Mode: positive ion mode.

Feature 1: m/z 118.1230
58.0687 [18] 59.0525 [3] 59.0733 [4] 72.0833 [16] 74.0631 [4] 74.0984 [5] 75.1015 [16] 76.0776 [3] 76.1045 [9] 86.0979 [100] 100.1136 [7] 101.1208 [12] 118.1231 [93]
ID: Not annotated. RT = 13.9 min

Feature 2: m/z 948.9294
563.5386 [5](C37H71O3+) 577.5173 [13] 605.5475 [6] 621.6146 [2] 647.6298 [25](C43H83O3+) 649.6456 [100](C43H85O3+) 675.6625 [79](C45H87O3+) 931.9003 [15](C61H119O5+ (loss of NH3)) 948.9280 [88](precursor)
ID: Best ion formula, uncertain: C61H122NO5+. RT = 12.0 min

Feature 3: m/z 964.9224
551.5012 [9](C35H67O4+) 579.5317 [22](C37H71O4+) 607.5620 [3](C39H75O4+) 635.5950 [2](C41H79O4+) 663.6259 [25](C43H83O4+) 691.6560 [33](C45H87O4+) 719.6894 [1](C47H91O4+) 964.9212 [100](precursor)
ID: Level 3: TG 58:0 | C61H118O6 | [M+NH4]+. Sum composition; the individual chains are not resolved. RT = 11.8 min

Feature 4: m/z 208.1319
77.0393 [4](C6H5+ (loss of C6H13NO2)) 84.0821 [3] 88.1134 [3] 103.0499 [2] 105.0692 [5](C8H9+ (loss of C4H9NO2)) 107.0499 [27](C7H7O+ (loss of C5H11NO)) 121.0625 [3] 124.0864 [16] 131.0486 [3](C9H7O+ (loss of C3H11NO)) 148.0664 [3] 149.0600 [56](C9H9O2+ (loss of C3H9N)) 166.0628 [3] 166.0953 [2] 166.1333 [13] 191.0519 [2] 191.1302 [4] 191.1573 [3] 208.1328 [100](precursor)
ID: The ion is C12H18NO2+. Estimated probability 0.99. RT = 17.8 min

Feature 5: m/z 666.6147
147.1165 [3] 161.1318 [3] 203.1783 [2] 243.2109 [3] 287.2760 [3] 311.2942 [2] 313.2868 [2] 369.3508 [100](C27H45+) 551.5061 [3] 631.5400 [4] 649.4244 [3] 649.5338 [3] 666.6138 [48](precursor)
ID: Fragments are those of a cholesteryl ester. Mass fits CE 18:2, C45H76O2, as [M+NH4]+. RT = 14.5 min

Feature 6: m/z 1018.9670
549.4865 [1] 577.5167 [7](C37H69O4+) 605.5480 [10](C39H73O4+) 633.5802 [5](C41H77O4+) 661.6111 [5](C43H81O4+) 689.6426 [4](C45H85O4+) 691.6600 [1] 717.6741 [11](C47H89O4+) 719.6890 [22](C47H91O4+) 745.7046 [10](C49H93O4+) 747.7219 [1] 773.7342 [1](C51H97O4+) 801.7654 [1] 1001.9480 [1] 1018.9686 [100](precursor)
ID: Level 3: TG 62:1 | C65H124O6 | [M+NH4]+. RT = 12.1 min

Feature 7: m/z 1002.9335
547.4592 [1] 575.5018 [4](C37H67O4+) 577.5114 [2] 589.5276 [1] 603.5318 [12](C39H71O4+) 605.5579 [1] 617.5553 [2] 631.5572 [1] 673.6244 [1] 689.6444 [3](C45H85O4+) 701.6426 [5](C46H85O4+) 703.6581 [17](C46H87O4+) 705.6696 [8] 729.6729 [4](C48H89O4+) 731.6891 [1](C48H91O4+) 921.5824 [1] 985.8921 [1] 1002.9376 [100](precursor)
ID: Level 3: TG 61:2 | C64H120O6 | [M+NH4]+. RT = 11.7 min

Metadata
Sample origin: Homo sapiens
This injection: material: postmortem serum; clinical group: Sudden Infant Death Syndrome; method: positive mode
Study: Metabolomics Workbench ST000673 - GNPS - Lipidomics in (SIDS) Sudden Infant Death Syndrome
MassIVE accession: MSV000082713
